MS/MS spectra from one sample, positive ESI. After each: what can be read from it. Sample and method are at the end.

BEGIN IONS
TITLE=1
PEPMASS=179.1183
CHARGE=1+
120.0811 100 C8H10N+
179.1172 29 C10H15N2O+ (precursor)
163.1230 14
162.0916 13 C10H12NO+
111.0919 12 C6H11N2+
161.0711 5
121.0845 5
134.0969 5 C9H12N+
105.0337 4 C7H5O+
161.1079 4 C10H13N2+
END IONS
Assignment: Ion formula C10H15N2O+; adduct and structure open. Possibly formed in the source. Estimated probability 1.00. RT = 44 s

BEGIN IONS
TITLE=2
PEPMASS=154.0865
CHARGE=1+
154.0866 100 C8H12NO2+ (precursor)
84.0809 45 C5H10N+
70.0655 36 C4H8N+
136.0764 29 C8H10NO+
109.0650 21 C7H9O+
126.0916 20 C7H12NO+
136.0396 16
108.0810 15 C7H10N+
126.0552 14 C6H8NO2+
137.0601 14 C8H9O2+
END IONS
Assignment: Ion formula C8H12NO2+; adduct and structure open. Estimated probability 1.00. RT = 43 s

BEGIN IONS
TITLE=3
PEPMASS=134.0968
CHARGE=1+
105.0701 100 C8H9+
109.0762 10
95.0605 5
82.0654 4 C5H8N+
110.0601 4
108.0808 2
END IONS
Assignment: Ion formula C9H12N+; adduct and structure open. Estimated probability 0.96. RT = 50 s

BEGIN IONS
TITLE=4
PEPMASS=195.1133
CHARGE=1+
195.1134 100 C10H15N2O2+ (precursor)
70.0655 43 C4H8N+
98.0602 9 C5H8NO+
149.1078 3 C9H13N2+
71.0688 2
177.1028 2 C10H13N2O+
136.0763 1
179.1178 1
178.1214 1
178.0865 1
END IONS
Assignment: Ion formula C10H15N2O2+; adduct and structure open. Estimated probability 0.99. RT = 52 s

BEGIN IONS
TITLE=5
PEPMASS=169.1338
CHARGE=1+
169.1338 100 C9H17N2O+ (precursor)
109.0651 13 C7H9O+
152.0712 10
124.0761 10 C7H10NO+
123.0807 7 C8H11O+
70.0655 6 C4H8N+
151.1230 6 C9H15N2+
127.0867 6 C6H11N2O+
137.1075 6 C8H13N2+
136.0874 5
END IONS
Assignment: Ion formula C9H17N2O+; adduct and structure open. Possibly formed in the source. Estimated probability 0.99. RT = 44 s

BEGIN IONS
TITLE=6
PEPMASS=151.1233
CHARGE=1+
84.0810 100 C5H10N+
86.0966 100 C5H12N+
136.0767 52
135.1006 47
122.0970 45 C8H12N+
126.0913 44
70.0654 20 C4H8N+
137.0600 18
112.0757 16
93.0701 14 C7H9+
END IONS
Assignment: Ion formula C9H15N2+; adduct and structure open. Estimated probability 0.97. RT = 49 s

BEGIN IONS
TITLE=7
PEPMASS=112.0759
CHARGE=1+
58.0657 100 C3H8N+
55.0548 38 C4H7+
58.0293 34 C2H4NO+
72.9375 28
70.0655 27 C4H8N+
57.0340 22 C3H5O+
68.0499 15 C4H6N+
96.0809 14
96.0445 10 C5H6NO+
83.0494 9 C5H7O+
END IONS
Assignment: Ion formula C6H10NO+; adduct and structure open. Estimated probability 0.97. RT = 48 s

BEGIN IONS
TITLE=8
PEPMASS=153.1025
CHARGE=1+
153.1023 100 C8H13N2O+ (precursor)
136.0764 16 C8H10NO+
136.0393 13
70.0654 8 C4H8N+
84.0809 7 C5H10N+
108.0808 7 C7H10N+
135.1002 7
124.0760 6 C7H10NO+
126.0916 6 C7H12NO+
110.0603 5 C6H8NO+
END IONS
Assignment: Ion formula C8H13N2O+; adduct and structure open. Estimated probability 1.00. RT = 43 s

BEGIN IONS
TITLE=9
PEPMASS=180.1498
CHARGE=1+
180.1499 100 C10H18N3+ (precursor)
111.0919 67 C6H11N2+
70.0655 12 C4H8N+
94.0652 2
112.0954 2
END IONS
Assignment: Ion formula C10H18N3+; adduct and structure open. Estimated probability 0.99. RT = 50 s

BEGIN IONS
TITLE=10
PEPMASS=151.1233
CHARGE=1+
151.1233 100 C9H15N2+ (precursor)
134.0968 92 C9H12N+
108.0811 9 C7H10N+
70.0654 4 C4H8N+
117.0702 3
135.1001 3
93.0701 2
END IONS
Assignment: Ion formula C9H15N2+; adduct and structure open. Estimated probability 1.00. RT = 49 s

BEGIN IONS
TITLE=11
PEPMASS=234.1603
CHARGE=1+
234.1605 100 C13H20N3O+ (precursor)
165.1025 14 C9H13N2O+
120.0810 7 C8H10N+
70.0656 6 C4H8N+
216.1134 5
189.1028 4 C11H13N2O+
97.0650 4 C6H9O+
206.1657 4 C12H20N3+
217.1344 3 C13H17N2O+
132.0809 2 C9H10N+
END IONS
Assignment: Likely formula C13H19N3O ([M+H]+, ion C13H20N3O+). Estimated probability 0.83. RT = 46 s

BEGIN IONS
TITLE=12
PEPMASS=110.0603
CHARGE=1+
55.0548 100 C4H7+
84.0810 49
70.0656 40
94.0651 26
56.0500 16 C3H6N+
67.0545 16 C5H7+
69.0702 14
83.0492 9 C5H7O+
58.0294 9 C2H4NO+
68.0499 8 C4H6N+
END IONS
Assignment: Ion formula C6H8NO+; adduct and structure open. Estimated probability 1.00. RT = 49 s

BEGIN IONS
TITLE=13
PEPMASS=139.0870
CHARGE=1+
70.0655 100 C4H8N+
139.0870 70 C7H11N2O+ (precursor)
112.0759 28 C6H10NO+
96.0809 14 C6H10N+
82.0655 12 C5H8N+
94.0651 10 C6H8N+
98.0601 7 C5H8NO+
96.0686 6
111.0921 6 C6H11N2+
122.0606 6 C7H8NO+
END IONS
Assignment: Ion formula C7H11N2O+; adduct and structure open. Estimated probability 0.98. RT = 48 s

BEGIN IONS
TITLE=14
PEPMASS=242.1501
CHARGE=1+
129.1026 100 C6H13N2O+
70.0655 72 C4H8N+
115.0869 62 C5H11N2O+
116.0711 23 C5H10NO2+
84.0811 22 C5H10N+
72.0811 20 C4H10N+
98.0965 19 C6H12N+
197.1294 15 C10H17N2O2+
126.0554 13 C6H8NO2+
225.1597 13
END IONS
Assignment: Ion formula C11H20N3O3+; adduct and structure open. Estimated probability 0.91. RT = 50 s

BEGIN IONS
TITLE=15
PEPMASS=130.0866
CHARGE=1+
70.0656 100 C4H8N+
85.0650 41 C5H9O+
98.0602 34 C5H8NO+
130.0866 13 C6H12NO2+ (precursor)
55.0548 9 C4H7+
71.0495 5 C4H7O+
113.0296 3
88.9525 3
61.0289 3
END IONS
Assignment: Ion formula C6H12NO2+; adduct and structure open. Estimated probability 1.00. RT = 47 s

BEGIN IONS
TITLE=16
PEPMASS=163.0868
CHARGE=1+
163.0867 100 C9H11N2O+ (precursor)
146.0604 13 C9H8NO+
105.0337 12 C7H5O+
145.0764 6 C9H9N2+
70.0654 3 C4H8N+
114.0554 3
135.0922 3 C8H11N2+
118.0656 2 C8H8N+
95.0608 2 C5H7N2+
81.0452 2 C4H5N2+
END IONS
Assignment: Ion formula C9H11N2O+; adduct and structure open. Estimated probability 0.99. RT = 44 s

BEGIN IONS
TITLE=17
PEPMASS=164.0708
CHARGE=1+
146.0605 100 C9H8NO+
164.0704 26 C9H10NO2+ (precursor)
105.0336 6 C7H5O+
146.0968 3
135.0911 3
118.0652 3
147.0922 2
END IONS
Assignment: Likely formula C9H9NO2 ([M+H]+, ion C9H10NO2+). Estimated probability 0.95. RT = 52 s.
Chance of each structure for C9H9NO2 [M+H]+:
  3-hydroxy-3-methyloxindole, CC1(O)C(=O)Nc2ccccc21, p=0.09
  1H-azonine-2-carboxylic acid, O=C(O)c1ccccccc[nH]1, p=0.04
  none of these, p=0.87

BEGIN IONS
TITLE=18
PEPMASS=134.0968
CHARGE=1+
134.0969 100 C9H12N+ (precursor)
117.0700 10 C9H9+
93.0700 6 C7H9+
119.0732 3 C8H9N+•
132.0810 3
91.0542 3 C7H7+
117.9729 2
94.0654 1 C6H8N+
END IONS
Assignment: Ion formula C9H12N+; adduct and structure open. Estimated probability 1.00. RT = 49 s

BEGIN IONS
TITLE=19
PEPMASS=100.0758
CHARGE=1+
57.0704 100 C4H9+
60.0813 83
84.0810 37
74.0968 34
85.0650 17
60.0449 16 C2H6NO+
84.0527 15
57.0340 12 C3H5O+
58.0657 11 C3H8N+
55.0548 9 C4H7+
END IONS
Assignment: Ion formula C5H10NO+; adduct and structure open. Estimated probability 0.99. RT = 48 s.
Chance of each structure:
  Butyl isocyanate, CCCCN=C=O as [M+H]+, p=0.15
  Cyclopentenone, O=C1C=CCC1 as [M+NH4]+, p=0.04
  none of these, p=0.81

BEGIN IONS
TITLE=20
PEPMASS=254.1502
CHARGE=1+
112.0759 100 C6H10NO+
70.0655 59 C4H8N+
140.0710 57 C7H10NO2+
254.1489 16 C12H20N3O3+ (precursor)
115.0869 9 C5H11N2O+
84.0810 8 C5H10N+
236.1399 8 C12H18N3O2+
113.0716 6 C5H9N2O+
141.1023 5 C7H13N2O+
127.0869 5 C6H11N2O+
END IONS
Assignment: Likely formula C12H19N3O3 ([M+H]+, ion C12H20N3O3+). Likely class: Carboxylic acids and derivatives. Estimated probability 0.92. RT = 43 s.
Chance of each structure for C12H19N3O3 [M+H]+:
  CC(=O)N1CCCC1C(=O)N1CCCC1C(N)=O, p=0.49
  CC=C(NC(=O)C1CCCN1C(C)=O)C(=O)NC, p=0.03
  none of these, p=0.48

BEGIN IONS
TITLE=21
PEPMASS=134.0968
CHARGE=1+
134.0968 100 C9H12N+ (precursor)
105.0702 21 C8H9+
117.0703 14 C9H9+
93.0701 7 C7H9+
132.0809 6
91.0543 5 C7H7+
118.0652 3 C8H8N+
115.0540 2
82.0654 2 C5H8N+
94.0655 2 C6H8N+
END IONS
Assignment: Ion formula C9H12N+; adduct and structure open. Estimated probability 1.00. RT = 50 s

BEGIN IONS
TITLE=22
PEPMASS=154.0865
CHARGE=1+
154.0864 100 C8H12NO2+ (precursor)
84.0810 86 C5H10N+
126.0916 69 C7H12NO+
136.0759 44 C8H10NO+
70.0654 27 C4H8N+
94.0652 17 C6H8N+
112.0760 15 C6H10NO+
137.1076 13
109.0764 12
108.0811 10 C7H10N+
END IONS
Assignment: Ion formula C8H12NO2+; adduct and structure open. Estimated probability 0.98. RT = 52 s

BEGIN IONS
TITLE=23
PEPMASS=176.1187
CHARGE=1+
176.1187 100 C10H14N3+ (precursor)
109.0761 8 C6H9N2+
134.0715 5 C7H8N3+
159.0921 5 C10H11N2+
136.0765 4
97.0762 3 C5H9N2+
149.1078 3 C9H13N2+
95.0606 3 C5H7N2+
128.9509 3
147.0921 2 C9H11N2+
END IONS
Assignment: Ion formula C10H14N3+; adduct and structure open. Estimated probability 0.99. RT = 49 s.
Chance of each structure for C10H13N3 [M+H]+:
  Simpinicline, C(=CC1CCNC1)c1cncnc1, p=0.11
  none of these, p=0.89

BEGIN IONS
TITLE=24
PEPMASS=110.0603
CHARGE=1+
84.0446 100 C4H6NO+
70.0655 60
84.0811 25
69.0703 18
56.0501 13 C3H6N+
67.0546 10 C5H7+
76.9847 7
58.0148 7
75.9743 7
95.0859 7
END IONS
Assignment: Ion formula C6H8NO+; adduct and structure open. Estimated probability 1.00. RT = 44 s

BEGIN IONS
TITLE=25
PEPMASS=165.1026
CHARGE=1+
165.1025 100 C9H13N2O+ (precursor)
147.0918 7 C9H11N2+
120.0808 5 C8H10N+
137.1075 5 C8H13N2+
148.0760 3 C9H10NO+
137.0710 3 C7H9N2O+
138.0920 3 C8H12NO+
147.0551 3
70.0654 2 C4H8N+
146.0969 2
END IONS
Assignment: Ion formula C9H13N2O+; adduct and structure open. Estimated probability 0.99. RT = 48 s

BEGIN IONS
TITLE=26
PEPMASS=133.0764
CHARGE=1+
120.0685 100 C7H8N2+•
118.0654 72
59.0496 65
107.0603 60 C6H7N2+
94.0653 38 C6H8N+
91.0544 36 C7H7+
68.0501 26 C4H6N+
108.0812 25
END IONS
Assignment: Ion formula C8H9N2+; adduct and structure open. Estimated probability 0.97. RT = 44 s

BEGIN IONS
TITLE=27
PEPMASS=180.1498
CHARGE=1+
180.1499 100 C10H18N3+ (precursor)
111.0919 79 C6H11N2+
70.0655 12 C4H8N+
112.0953 9
94.0653 4 C6H8N+
END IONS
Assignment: Ion formula C10H18N3+; adduct and structure open. Estimated probability 0.99. RT = 51 s

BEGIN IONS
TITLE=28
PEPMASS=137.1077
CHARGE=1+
72.0811 100 C4H10N+
122.0970 80
94.0651 60 C6H8N+
97.0763 54 C5H9N2+
96.0809 53 C6H10N+
111.0916 47 C6H11N2+
83.0605 44 C4H7N2+
122.0605 35
70.0657 31 C4H8N+
80.0496 25 C5H6N+
END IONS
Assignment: Ion formula C8H13N2+; adduct and structure open. Estimated probability 0.92. RT = 43 s

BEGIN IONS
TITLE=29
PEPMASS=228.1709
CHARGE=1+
129.1026 100 C6H13N2O+
115.0869 53 C5H11N2O+
72.0812 43 C4H10N+
86.0966 24 C5H12N+
116.0708 23 C5H10NO2+
70.0656 21 C4H8N+
183.1131 13 C9H15N2O2+
112.0760 12 C6H10NO+
210.1233 9
183.1495 7 C10H19N2O+
END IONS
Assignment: Ion formula probably C11H22N3O2+. Estimated probability 0.87. RT = 44 s

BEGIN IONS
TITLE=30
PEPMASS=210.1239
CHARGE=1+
99.0917 100 C5H11N2+
210.1259 84 C10H16N3O2+ (precursor)
70.0656 64 C4H8N+
149.0603 49 C9H9O2+
84.0447 46 C4H6NO+
182.1657 45
193.1341 37
193.0981 35 C10H13N2O2+
105.0337 34 C7H5O+
151.0869 32 C8H11N2O+
END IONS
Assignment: Ion formula C10H16N3O2+; adduct and structure open. Estimated probability 0.97. RT = 45 s

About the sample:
Sample origin: Homo sapiens
Instrument: Q Exactive
Study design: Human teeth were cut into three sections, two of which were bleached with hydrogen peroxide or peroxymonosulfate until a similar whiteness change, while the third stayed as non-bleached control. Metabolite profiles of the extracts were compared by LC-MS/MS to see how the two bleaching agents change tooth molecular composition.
Material: tooth crown (enamel and dentin)
Method: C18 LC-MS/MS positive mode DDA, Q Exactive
Treatment: hydrogen peroxide bleaching
Project: phase 3 300 human teeth samples
Tags: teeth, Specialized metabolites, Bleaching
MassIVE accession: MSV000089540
